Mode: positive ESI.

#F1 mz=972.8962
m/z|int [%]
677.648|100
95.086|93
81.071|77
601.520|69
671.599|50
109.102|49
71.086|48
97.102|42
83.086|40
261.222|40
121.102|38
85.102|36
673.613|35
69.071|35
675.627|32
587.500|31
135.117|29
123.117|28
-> Fragment formulas: 677.648 C44H85O4+, 95.086 C7H11+, 81.071 C6H9+. Level 3: TG 59:3 | C62H114O6 | [M+NH4]+. Elutes at 990 s.

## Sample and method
Sample origin: Danio rerio
MS platform: Thermo Q Exactive HF-X Orbitrap
Method: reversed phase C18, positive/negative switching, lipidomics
Material: muscle
Genotype: tango2 mutant
Time: 4 weeks
Run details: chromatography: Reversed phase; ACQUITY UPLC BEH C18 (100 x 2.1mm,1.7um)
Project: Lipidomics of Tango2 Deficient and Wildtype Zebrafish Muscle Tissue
